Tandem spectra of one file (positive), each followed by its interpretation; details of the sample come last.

spec = Spectrum(spectrum="F1", precursor=416.2650, z="1+", mzs=[58.0656, 59.0735, 60.0813, 69.0703, 81.0701, 83.0856, 85.0285, 93.0700, 95.0854, 97.1011, 102.0913, 103.0390, 105.0701, 107.0854, 109.1014, 118.0865, 119.0856, 121.1012, 133.1011, 135.1171, 143.0863, 144.1023, 145.1013, 147.1169, 148.0038, 159.1169, 161.1325, 162.1127, 163.1489, 173.1331, 253.1954, 280.2635, 381.3179, 397.3119, 398.2537, 416.2651], intensities=[46, 99, 214, 59, 106, 23, 381, 76, 90, 29, 24, 76, 23, 57, 71, 46, 52, 61, 56, 29, 28, 81, 32, 51, 30, 23, 52, 628, 28, 28, 24, 27, 93, 23, 165, 999], ann=["C3H8N+", "", "C3H10N+", "C5H9+", "C6H9+", "", "C4H5O2+", "C7H9+", "C7H11+", "C7H13+", "", "C4H7O3+", "", "C8H11+", "C8H13+", "C5H12NO2+", "C9H11+", "C9H13+", "C10H13+", "C10H15+", "C11H11+", "C7H14NO2+", "C11H13+", "C11H15+", "", "", "C12H17+", "C7H16NO3+", "C12H19+", "C13H17+", "", "C18H34NO+ loss of C3H4O6", "", "", "C21H36NO6+ loss of H2O", "C21H38NO7+ precursor"])
Ion C21H38NO7+, likely [M+H]+ of C21H37NO7; structure open. Class: Fatty Acyls. Retention 289 s.

spec = Spectrum(spectrum="F2", precursor=623.3060, z="1+", mzs=[86.0967, 138.0913, 148.0760, 164.1068, 166.0862, 180.1019, 191.1183, 243.1483, 273.1592, 275.1388, 287.1394, 289.1537, 299.1383, 301.1019, 301.1537, 301.1837, 302.1554, 303.1695, 305.1486, 313.1560, 317.1490, 329.1739, 414.1796, 422.2137, 464.2172, 466.1983, 468.2121, 469.2136, 480.2090, 481.2225, 482.2287, 498.2253, 499.2311, 587.2878, 605.2950, 623.3090], intensities=[118, 244, 248, 93, 113, 205, 220, 81, 205, 88, 114, 267, 999, 74, 999, 75, 68, 81, 460, 75, 212, 74, 366, 69, 85, 223, 944, 91, 79, 67, 70, 360, 220, 272, 256, 325], ann=["C5H12N+", "C8H12NO+", "C9H10NO+", "C10H14NO+", "C9H12NO2+", "C10H14NO2+", "C11H15N2O+", "C15H19N2O+", "C16H21N2O2+", "C15H19N2O3+", "C16H19N2O3+", "C16H21N2O3+", "C17H19N2O3+", "", "C17H21N2O3+", "", "", "C17H23N2O3+", "C16H21N2O4+", "C18H21N2O3+", "C17H21N2O4+", "C20H25O4+", "", "", "C26H30N3O5+ loss of C7H13NO3", "C25H28N3O6+ loss of C8H15NO2", "C25H30N3O6+ loss of C8H13NO2", "", "", "C28H33O7+ loss of C5H10N4O", "C26H32N3O6+ loss of C7H11NO2", "", "", "C33H39N4O6+ loss of 2 H2O", "C33H41N4O7+ loss of H2O", "C33H43N4O8+ precursor"])
Ion C33H43N4O8+, likely [M+H]+ of C33H42N4O8; structure open. Class: Tetrapyrroles and derivatives. Retention 277 s.

spec = Spectrum(spectrum="F3", precursor=461.2140, z="1+", mzs=[69.0703, 81.0699, 84.0809, 93.0699, 95.0855, 107.0857, 109.1011, 119.0853, 121.1011, 126.0223, 130.0862, 133.0647, 145.1015, 149.0956, 159.1165, 161.1329, 192.1124, 204.0388, 207.0262, 208.0969, 255.1724, 274.1433, 277.1760, 337.1753, 337.2533, 345.2020, 373.1987, 375.2273, 393.2381, 401.1934, 405.2370, 415.2089, 429.1891, 443.2038, 444.2076, 461.2140], intensities=[54, 42, 215, 36, 47, 19, 32, 44, 16, 69, 93, 19, 19, 16, 19, 16, 75, 18, 55, 40, 18, 189, 17, 219, 39, 54, 44, 72, 143, 176, 48, 18, 85, 231, 18, 999], ann=["C5H9+", "C6H9+", "C5H10N+", "C7H9+", "C7H11+", "C8H11+", "C8H13+", "C9H11+", "C9H13+", "", "C6H12NO2+", "C9H9O+", "C11H13+", "C10H13O+", "C12H15+", "C12H17+", "C10H14N3O+", "", "", "C11H14NO3+", "", "C16H20NO3+ loss of C5H9N5O3", "", "C17H25N2O5+ loss of C4H4N4O", "", "", "C18H25N6O3+ loss of C3H4O3", "C19H29N5O3+•", "", "C19H25N6O4+ loss of C2H4O2", "", "C20H27N6O4+ loss of CH2O2", "C20H25N6O5+ loss of CH4O", "C21H27N6O5+ loss of H2O", "", "C21H29N6O6+ precursor"])
Best formula C21H28N6O6 as [M+H]+; not identified further. Retention 281 s.

spec = Spectrum(spectrum="F4", precursor=438.3218, z="1+", mzs=[81.0701, 93.0700, 95.0857, 105.0699, 107.0855, 109.1013, 119.0858, 121.1012, 123.0807, 125.0598, 131.0854, 133.1013, 135.1169, 137.0963, 145.1012, 147.1167, 149.0963, 157.1014, 159.1173, 161.1326, 173.1323, 175.1484, 183.0655, 185.1327, 187.1481, 189.1634, 193.1595, 197.1329, 199.1482, 201.1641, 203.1433, 221.1535, 337.2528, 355.2637, 356.2674, 373.2746], intensities=[270, 155, 339, 279, 268, 190, 299, 194, 116, 133, 139, 307, 160, 108, 193, 244, 129, 121, 348, 202, 179, 262, 271, 162, 141, 72, 211, 62, 118, 110, 280, 226, 239, 999, 107, 509], ann=["C6H9+", "C7H9+", "C7H11+", "C8H9+", "C8H11+", "C8H13+", "C9H11+", "C9H13+", "C8H11O+", "", "C10H11+", "C10H13+", "C10H15+", "C9H13O+", "C11H13+", "C11H15+", "C10H13O+", "C12H13+", "C12H15+", "C12H17+", "C13H17+", "C13H19+", "", "C14H17+", "C14H19+", "", "C13H21O+", "", "C15H19+", "C15H21+", "C14H19O+", "", "C24H33O+ loss of CH11NO4", "C24H35O2+ loss of CH9NO3", "", "C24H37O3+ loss of CH7NO2"])
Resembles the [M+NH4]+ spectrum of 12-Ketolithocholic acid (CC(CCC(=O)O)C1CCC2C3CCC4CC(O)CCC4(C)C3CC(=O)C12C, m/z 408.3108); the precursor differs by +CH2O. Ion C25H44NO5+, neutral C25H40O5. The link is tentative. Retention 280 s.

spec = Spectrum(spectrum="F5", precursor=321.2209, z="1+", mzs=[55.0548, 67.0547, 69.0703, 81.0701, 83.0855, 93.0701, 95.0856, 105.0701, 107.0856, 109.1013, 119.0857, 121.1012, 124.0757, 126.0915, 133.1012, 138.0915, 150.0908, 151.1116, 169.1013, 171.0804, 171.1168, 183.1178, 185.1321, 195.1170, 196.0966, 213.1275, 214.1310, 223.1485, 227.1438, 239.1434, 265.1594, 277.1945, 302.2516, 303.1589, 303.2075, 321.2211], intensities=[50, 50, 102, 188, 90, 174, 299, 107, 105, 168, 130, 97, 162, 141, 46, 57, 41, 41, 539, 43, 124, 45, 140, 324, 47, 999, 59, 59, 61, 258, 56, 558, 141, 53, 220, 580], ann=["C4H7+", "C5H7+", "C5H9+", "C6H9+", "C6H11+", "C7H9+", "C7H11+", "C8H9+", "C8H11+", "C8H13+", "C9H11+", "C9H13+", "", "", "C10H13+ loss of C13H16O", "", "", "C10H15O+ loss of C13H14", "C13H13+ loss of C10H16O", "C12H11O+ loss of C11H18", "C13H15+ loss of C10H14O", "C14H15+ loss of C9H14O", "C14H17+ loss of C9H12O", "C15H15+ loss of C8H14O", "", "C15H17O+ loss of C8H12", "", "C17H19+ loss of C6H10O", "C16H19O+ loss of C7H10", "C17H19O+ loss of C6H10", "C19H21O+ loss of C4H8", "C21H25+ loss of C2H4O", "", "", "", "C23H29O+ precursor"])
Best ion formula, uncertain: C23H29O+. Retention 254 s.

spec = Spectrum(spectrum="F6", precursor=625.3219, z="1+", mzs=[55.0548, 83.0857, 126.0914, 148.0758, 150.0913, 166.0863, 180.1020, 243.1492, 289.1539, 299.1385, 301.1535, 302.1592, 303.1693, 313.1542, 328.1682, 329.1745, 346.1926, 377.1720, 404.1991, 405.2061, 409.1978, 414.1785, 415.1841, 422.2066, 429.1905, 464.2183, 465.2196, 470.2271, 482.2286, 483.2320, 499.2303, 500.2381, 501.2437, 589.3027, 607.3098, 625.3223], intensities=[178, 243, 267, 144, 137, 194, 258, 101, 189, 137, 317, 138, 172, 141, 195, 459, 221, 151, 102, 186, 115, 426, 196, 356, 113, 697, 149, 105, 843, 100, 132, 999, 121, 156, 184, 304], ann=["C4H7+", "C6H11+", "C7H12NO+", "C9H10NO+", "C9H12NO+", "C9H12NO2+", "C10H14NO2+", "C15H19N2O+", "C16H21N2O3+", "C17H19N2O3+", "C17H21N2O3+", "", "C17H23N2O3+", "C18H21N2O3+", "", "C20H25O4+", "C22H24N3O+", "C19H25N2O6+", "", "C26H29O4+", "C20H29N2O7+", "C22H26N2O6+•", "", "C24H28N3O4+", "C24H29O7+ loss of C9H16N4O", "C26H30N3O5+ loss of C7H15NO3", "", "C25H32N3O6+ loss of C8H13NO2", "C26H32N3O6+ loss of C7H13NO2", "", "", "C26H34N3O7+ loss of C7H11NO", "", "C33H41N4O6+ loss of 2 H2O", "", "C33H45N4O8+ precursor"])
Ion C33H45N4O8+, likely [M+H]+ of C33H44N4O8; structure open. Class: Tetrapyrroles and derivatives. Retention 271 s.

spec = Spectrum(spectrum="F7", precursor=393.2619, z="1+", mzs=[69.0703, 81.0699, 85.0648, 93.0699, 95.0855, 97.0648, 107.0856, 109.1010, 119.0854, 121.1012, 126.0221, 131.0858, 133.1012, 135.0804, 145.1018, 149.0232, 159.1168, 169.1008, 171.1166, 185.1330, 195.1164, 197.1323, 211.1481, 213.1272, 213.1635, 231.1383, 239.1441, 257.1536, 277.1951, 303.2105, 321.2209, 339.2327, 357.2424, 375.2129, 375.2541, 376.2556], intensities=[74, 178, 124, 202, 252, 70, 189, 123, 155, 190, 192, 74, 200, 135, 165, 241, 143, 164, 194, 78, 72, 194, 144, 216, 72, 164, 151, 268, 131, 69, 619, 999, 438, 88, 630, 141], ann=["C5H9+", "C6H9+", "C5H9O+", "C7H9+", "C7H11+", "C6H9O+", "C8H11+", "C8H13+", "C9H11+", "C9H13+", "", "C10H11+", "C10H13+", "C9H11O+", "C11H13+", "C8H5O3+", "C12H15+", "C13H13+", "C13H15+", "C14H17+", "C15H15+ loss of C8H22O5", "C15H17+ loss of C8H20O5", "C16H19+ loss of C7H18O5", "C15H17O+ loss of C8H20O4", "C16H21+ loss of C7H16O5", "C15H19O2+ loss of C8H18O3", "", "", "C21H25+ loss of C2H12O5", "C23H27+ loss of H10O5", "C23H29O+ loss of H8O4", "C23H31O2+ loss of 3 H2O", "C23H33O3+ loss of 2 H2O", "", "C23H35O4+ loss of H2O", ""])
The ion is C23H37O5+. Retention 254 s.

spec = Spectrum(spectrum="F8", precursor=384.2202, z="1+", mzs=[67.0546, 79.0545, 81.0701, 85.0107, 87.0263, 91.0542, 93.0698, 95.0855, 97.0106, 99.0263, 105.0698, 107.0854, 109.1013, 111.0263, 113.0421, 117.0699, 119.0856, 121.1010, 125.0417, 127.0212, 131.0858, 133.1011, 135.0804, 135.1166, 143.0856, 145.0320, 145.1014, 147.1170, 151.0580, 157.1013, 159.1171, 161.0961, 171.0477, 171.1163, 367.1932, 384.2240], intensities=[401, 365, 620, 693, 231, 448, 458, 551, 266, 331, 477, 399, 247, 191, 202, 199, 470, 360, 200, 879, 568, 281, 231, 193, 231, 394, 438, 311, 201, 252, 361, 198, 242, 223, 999, 301], ann=["C5H7+", "C6H7+", "C6H9+", "C4H5S+", "C4H7S+", "C7H7+", "C7H9+", "C7H11+", "C5H5S+", "C5H7S+", "C8H9+", "C8H11+", "C8H13+", "C6H7S+", "C6H9S+", "C9H9+", "C9H11+", "C9H13+", "C7H9S+", "C6H7OS+", "C10H11+", "C10H13+", "C9H11O+", "C10H15+", "C11H11+", "C6H9O2S+", "C11H13+", "C11H15+", "C9H11S+", "C12H13+", "C12H15+", "C11H13O+", "C8H11O2S+", "C13H15+", "C20H31O4S+ loss of NH3", "C20H34NO4S+ precursor"])
Best ion formula, uncertain: C20H34NO4S+. Retention 263 s.

spec = Spectrum(spectrum="F9", precursor=528.3674, z="1+", mzs=[81.0701, 93.0700, 95.0855, 107.0859, 109.1012, 121.0648, 121.1011, 122.0680, 133.1019, 135.1171, 138.0914, 145.1014, 147.1169, 159.1169, 161.1321, 173.1327, 199.1484, 213.1642, 220.1331, 319.2416, 337.2509, 355.2632, 474.3355, 492.3469, 510.3544], intensities=[36, 42, 46, 24, 28, 999, 38, 44, 25, 30, 470, 31, 42, 64, 49, 32, 33, 29, 54, 31, 50, 27, 78, 144, 59], ann=["", "C7H9+", "C7H11+", "", "", "C8H9O+", "", "", "", "", "C8H12NO+", "", "C11H15+", "C12H15+", "C12H17+", "", "", "", "C13H18NO2+", "", "", "", "C32H44NO2+ loss of 3 H2O", "C32H46NO3+ loss of 2 H2O", ""])
Ion C32H50NO5+, likely [M+H]+ of C32H49NO5; structure open. Class: Steroids and steroid derivatives. Retention 288 s.
Structure candidates for C32H49NO5 [M+H]+, most likely first: CC(CCC(=O)NCCc1ccc(O)cc1)C1CCC2C3C(O)C(O)C4CC(O)CCC4(C)C3CCC12C (in silico), p=0.21; other, p=0.79

spec = Spectrum(spectrum="F10", precursor=350.2694, z="1+", mzs=[55.0548, 57.0704, 60.0449, 67.0545, 69.0702, 79.0545, 81.0701, 82.0653, 83.0856, 91.0543, 93.0698, 94.0652, 95.0494, 95.0856, 97.0649, 97.1011, 105.0700, 107.0857, 109.1011, 119.0857, 121.1011, 131.0858, 133.1014, 135.1170, 136.0756, 145.1013, 147.1169, 152.1073, 157.1013, 159.1165, 161.0961, 171.1170, 181.1588, 290.2472, 332.2608, 350.2703], intensities=[264, 264, 447, 139, 510, 296, 501, 384, 462, 462, 826, 507, 120, 387, 123, 495, 280, 306, 257, 375, 123, 307, 124, 285, 330, 285, 328, 446, 326, 320, 144, 126, 999, 286, 143, 130], ann=["C4H7+", "C4H9+", "C2H6NO+", "C5H7+", "C5H9+", "C6H7+", "C6H9+", "C5H8N+", "C6H11+", "C7H7+", "C7H9+", "C6H8N+", "C6H7O+", "C7H11+", "C6H9O+", "C7H13+", "C8H9+", "C8H11+", "C8H13+", "C9H11+", "C9H13+", "C10H11+", "C10H13+", "C10H15+", "C8H10NO+", "C11H13+", "C11H15+", "C9H14NO+ loss of C12H22O2", "C12H13+ loss of C9H23NO3", "C12H15+ loss of C9H21NO3", "C11H13O+ loss of C10H23NO2", "C13H15+ loss of C8H21NO3", "C12H21O+ loss of C9H15NO2", "C19H32NO+ loss of C2H4O2", "", "C21H36NO3+ precursor"])
The ion is C21H36NO3+. Retention 257 s.

spec = Spectrum(spectrum="F11", precursor=467.3366, z="1+", mzs=[81.0701, 83.0492, 93.0701, 95.0855, 99.0803, 107.0856, 109.0648, 109.1014, 113.0597, 121.1011, 123.0804, 139.0503, 141.0908, 145.1011, 147.1166, 159.1171, 161.1327, 171.1167, 173.1325, 199.1481, 211.1481, 213.1637, 251.1793, 253.1950, 255.2106, 256.2148, 271.2056, 273.2207, 283.2412, 293.2258, 311.2355, 377.2845, 395.2939, 397.3105, 413.3059, 431.3148], intensities=[271, 462, 134, 280, 136, 229, 151, 176, 547, 181, 135, 254, 135, 260, 208, 248, 159, 142, 204, 171, 152, 162, 135, 566, 999, 146, 513, 200, 381, 138, 135, 135, 251, 144, 355, 238], ann=["C6H9+", "C5H7O+", "C7H9+", "C7H11+", "C6H11O+", "C8H11+", "C7H9O+", "C8H13+", "C6H9O2+", "C9H13+", "C8H11O+", "", "C8H13O2+", "C11H13+", "C11H15+", "C12H15+", "C12H17+", "C13H15+", "C13H17+", "C15H19+", "C16H19+", "C16H21+", "C19H23+", "C19H25+", "C19H27+", "", "", "C19H29O+ loss of C8H18O5", "", "", "", "C27H37O+ loss of H10O5", "C27H39O2+ loss of H8O4", "", "C27H41O3+ loss of 3 H2O", "C27H43O4+ loss of 2 H2O"])
Ion C27H47O6+, likely [M+H]+ of C27H46O6; structure open. Class: Steroids and steroid derivatives. Retention 257 s.

spec = Spectrum(spectrum="F12", precursor=405.2634, z="1+", mzs=[81.0700, 91.0542, 93.0700, 95.0856, 105.0701, 107.0856, 109.1013, 119.0856, 121.1010, 131.0857, 133.1014, 135.1168, 145.1013, 147.1171, 157.1013, 159.1168, 171.1170, 185.1325, 195.1174, 197.1324, 203.1066, 209.1330, 225.1639, 241.1223, 243.1374, 253.1949, 269.1534, 305.2254, 323.2368, 333.2217, 341.2483, 351.2320, 352.2366, 369.2424, 387.2529, 405.2655], intensities=[167, 78, 93, 186, 126, 185, 112, 110, 112, 89, 107, 107, 103, 147, 223, 139, 81, 80, 74, 112, 361, 80, 229, 93, 118, 97, 82, 397, 431, 126, 167, 999, 98, 601, 609, 299], ann=["", "", "C7H9+", "C7H11+", "C8H9+", "C8H11+", "C8H13+", "C9H11+", "C9H13+", "C10H11+", "C10H13+", "", "C11H13+", "C11H15+", "C12H13+", "C12H15+", "C13H15+", "C14H17+", "C15H15+", "C15H17+", "", "C16H17+ loss of C8H20O5", "", "", "C16H19O2+ loss of C8H18O3", "", "", "C23H29+ loss of CH8O5", "C23H31O+ loss of CH6O4", "C24H29O+ loss of H8O4", "C23H33O2+ loss of CH2O2 + H2O", "C24H31O2+ loss of 3 H2O", "", "C24H33O3+ loss of 2 H2O", "C24H35O4+ loss of H2O", "C24H37O5+ precursor"])
C24H36O5, [M+H]+: 3a-7,12-diketo-cholanic-acid or an isomer (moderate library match). CC(CCC(=O)O)C1CCC2C3C(=O)CC4CC(O)CCC4(C)C3CC(=O)C12C. Belongs to Steroids and steroid derivatives. Retention 265 s.

spec = Spectrum(spectrum="F13", precursor=339.2317, z="1+", mzs=[69.0702, 74.0719, 81.0702, 83.0857, 93.0699, 95.0855, 107.0854, 109.1011, 121.1012, 143.0856, 169.1013, 171.1169, 183.1169, 185.1330, 195.1167, 197.1326, 209.1331, 213.1276, 221.1326, 227.1432, 229.1226, 231.1381, 239.1432, 253.1581, 257.1536, 258.1568, 265.1586, 271.1692, 277.1944, 279.2100, 283.1689, 297.1842, 303.2089, 321.2211, 322.2259, 339.2321], intensities=[52, 57, 90, 109, 48, 134, 47, 49, 55, 66, 96, 172, 56, 55, 283, 113, 61, 130, 157, 46, 46, 233, 293, 59, 999, 70, 67, 174, 163, 57, 239, 60, 123, 539, 70, 731], ann=["C5H9+", "", "C6H9+", "C6H11+", "C7H9+", "C7H11+", "C8H11+", "C8H13+", "C9H13+", "C11H11+ loss of C12H20O2", "C13H13+ loss of C10H18O2", "C13H15+ loss of C10H16O2", "C14H15+ loss of C9H16O2", "C14H17+ loss of C9H14O2", "C15H15+ loss of C8H16O2", "C15H17+ loss of C8H14O2", "C16H17+ loss of C7H14O2", "C15H17O+ loss of C8H14O", "C17H17+ loss of C6H14O2", "C16H19O+ loss of C7H12O", "C15H17O2+ loss of C8H14", "C15H19O2+ loss of C8H12", "C17H19O+ loss of C6H12O", "C18H21O+ loss of C5H10O", "C17H21O2+ loss of C6H10", "", "C19H21O+ loss of C4H10O", "C18H23O2+ loss of C5H8", "C21H25+ loss of C2H6O2", "C21H27+ loss of C2H4O2", "C19H23O2+ loss of C4H8", "C20H25O2+ loss of C3H6", "", "C23H29O+ loss of H2O", "", "C23H31O2+ precursor"])
Best ion formula, uncertain: C23H31O2+. Retention 254 s.

spec = Spectrum(spectrum="F14", precursor=461.2892, z="1+", mzs=[81.0697, 93.0697, 95.0857, 105.0699, 107.0856, 109.1011, 119.0858, 121.1012, 125.0232, 126.0221, 131.0855, 133.1012, 135.1169, 143.0857, 145.1012, 147.1166, 153.0546, 155.0703, 157.1015, 159.1169, 161.1328, 171.1170, 173.1324, 175.1118, 197.1322, 199.1479, 209.1328, 211.1482, 253.1947, 254.2013, 271.2052, 337.2541, 407.2578, 425.2678, 443.2814, 444.2874], intensities=[297, 165, 273, 217, 216, 162, 175, 173, 92, 297, 140, 208, 165, 190, 237, 299, 198, 330, 162, 536, 211, 155, 228, 75, 149, 150, 89, 160, 999, 245, 238, 164, 424, 363, 505, 76], ann=["C6H9+", "C7H9+", "C7H11+", "C8H9+", "C8H11+", "C8H13+", "C9H11+", "C9H13+", "C6H5O3+", "", "C10H11+", "C10H13+", "C10H15+", "C11H11+", "C11H13+", "C11H15+", "C8H9O3+", "C8H11O3+", "C12H13+", "C12H15+", "C12H17+", "C13H15+", "C13H17+", "C12H15O+", "C15H17+", "C15H19+", "C16H17+", "C16H19+", "C19H25+", "", "C19H27O+ loss of C8H14O5", "C24H33O+ loss of C3H8O5", "C27H35O3+ loss of 3 H2O", "C27H37O4+ loss of 2 H2O", "C27H39O5+ loss of H2O", ""])
The ion is C27H41O6+. Retention 263 s.

spec = Spectrum(spectrum="F15", precursor=335.2361, z="1+", mzs=[81.0702, 85.0651, 93.0700, 95.0856, 105.0699, 109.1011, 119.0856, 121.1012, 143.0854, 145.1012, 155.0856, 157.1017, 159.1170, 169.1013, 171.1172, 183.1174, 197.1324, 199.1481, 209.1327, 210.1359, 211.1485, 223.1489, 225.1643, 227.1433, 228.1472, 235.1488, 249.1644, 253.1587, 261.1646, 263.1801, 279.1753, 291.2090, 293.1898, 317.2263, 318.2290, 335.2372], intensities=[46, 56, 56, 100, 38, 41, 73, 39, 36, 42, 36, 60, 36, 48, 40, 99, 44, 69, 999, 75, 36, 52, 43, 638, 48, 121, 37, 132, 44, 64, 36, 53, 32, 533, 57, 487], ann=["C6H9+", "C5H9O+", "C7H9+", "C7H11+", "", "C8H13+", "C9H11+", "", "", "C11H13+ loss of C13H18O", "", "C12H13+ loss of C12H18O", "", "C13H13+ loss of C11H18O", "C13H15+ loss of C11H16O", "C14H15+ loss of C10H16O", "C15H17+ loss of C9H14O", "C15H19+ loss of C9H12O", "C16H17+ loss of C8H14O", "", "", "C17H19+ loss of C7H12O", "C17H21+ loss of C7H10O", "C16H19O+ loss of C8H12", "", "C18H19+ loss of C6H12O", "", "C18H21O+ loss of C6H10", "C20H21+ loss of C4H10O", "C20H23+ loss of C4H8O", "", "", "", "C24H29+ loss of H2O", "", "C24H31O+ precursor"])
Best ion formula, uncertain: C24H31O+. Retention 276 s.

spec = Spectrum(spectrum="F16", precursor=556.3297, z="1+", mzs=[81.0700, 93.0700, 95.0855, 97.1011, 105.0700, 107.0856, 109.1012, 119.0856, 121.1012, 125.0960, 126.0219, 133.1010, 135.1168, 145.1015, 147.1168, 157.1011, 159.1166, 161.1325, 171.1164, 173.1326, 175.1481, 185.1324, 187.1480, 197.1333, 199.1481, 209.1328, 211.1482, 213.1640, 253.1949, 269.1893, 349.2874, 367.2994, 377.2836, 395.2977, 502.2968, 520.3091], intensities=[360, 208, 445, 229, 219, 312, 389, 192, 307, 184, 999, 164, 184, 252, 199, 110, 423, 263, 162, 235, 232, 227, 231, 170, 234, 165, 231, 179, 408, 439, 300, 260, 470, 342, 526, 438], ann=["C6H9+", "C7H9+", "C7H11+", "C7H13+", "C8H9+", "C8H11+", "C8H13+", "C9H11+", "C9H13+", "C8H13O+", "C2H8NO3S+", "C10H13+", "C10H15+", "C11H13+", "C11H15+", "C12H13+", "C12H15+", "C12H17+", "C13H15+", "C13H17+", "C13H19+", "C14H17+", "C14H19+", "C15H17+", "C15H19+", "C16H17+", "C16H19+", "C16H21+", "C19H25+", "C19H25O+", "C26H37+", "C26H39O+ loss of C3H11NO6S", "C27H37O+ loss of C2H13NO6S", "C24H43O2S+ loss of C5H7NO5", "", "C29H46NO5S+ loss of 2 H2O"])
Ion C29H50NO7S+, likely [M+H]+ of C29H49NO7S; structure open. Class: Steroids and steroid derivatives. Retention 262 s.

spec = Spectrum(spectrum="F17", precursor=331.2260, z="1+", mzs=[60.0448, 67.0546, 79.0542, 81.0701, 83.0857, 93.0699, 95.0855, 102.0550, 105.0699, 107.0856, 109.1014, 119.0857, 121.1013, 131.0856, 133.1011, 135.1171, 145.1011, 146.1093, 147.1167, 149.0599, 149.1325, 159.1167, 161.1328, 171.1177, 173.1327, 175.1480, 203.1067, 235.1330, 255.2108, 256.2180, 267.2108, 285.2208, 290.1453, 294.2423, 313.2164, 331.2264], intensities=[96, 96, 142, 417, 189, 229, 373, 89, 176, 231, 349, 225, 282, 93, 202, 282, 170, 80, 352, 183, 95, 250, 399, 75, 201, 97, 74, 82, 999, 724, 93, 209, 247, 238, 350, 659], ann=["", "C5H7+", "C6H7+", "C6H9+", "C6H11+", "C7H9+", "C7H11+", "", "C8H9+", "C8H11+", "C8H13+", "C9H11+", "C9H13+", "C10H11+", "C10H13+ loss of C11H18O3", "C10H15+ loss of C11H16O3", "C11H13+ loss of C10H18O3", "", "C11H15+ loss of C10H16O3", "C9H9O2+ loss of C12H22O", "C11H17+ loss of C10H14O3", "C12H15+ loss of C9H16O3", "C12H17+ loss of C9H14O3", "C13H15+ loss of C8H16O3", "C13H17+ loss of C8H14O3", "C13H19+ loss of C8H12O3", "C13H15O2+ loss of C8H16O", "C14H19O3+ loss of C7H12", "C19H27+ loss of C2H4O3", "", "", "", "", "", "C21H29O2+ loss of H2O", "C21H31O3+ precursor"])
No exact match. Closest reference: Androsterone, CC12CCC3C(CCC4CC(O)CCC43C)C1CCC2=O ([M+H-H2O]+ 273.2213), shifted by +58.0055 (+C2H2O2). Ion formula C21H31O3+. The scaffold is a hypothesis. Retention 262 s.

spec = Spectrum(spectrum="F18", precursor=484.2441, z="1+", mzs=[55.0548, 83.0857, 95.0855, 110.0601, 126.0915, 152.0708, 164.0706, 180.1025, 271.1443, 299.1389, 313.1539, 331.1651, 332.1681, 341.1499, 359.1607, 360.1639, 395.2956, 484.2393], intensities=[41, 59, 23, 21, 74, 80, 30, 54, 68, 36, 20, 275, 47, 24, 999, 141, 21, 42], ann=["C4H7+", "C6H11+", "", "", "C7H12NO+", "C8H10NO2+", "", "C10H14NO2+", "C16H19N2O2+", "", "", "C18H23N2O4+ loss of C8H11NO2", "", "", "C19H23N2O5+ loss of C7H11NO", "", "", "C26H34N3O6+ precursor"])
The ion is C26H34N3O6+. Class: Tetrapyrroles and derivatives. Retention 244 s.
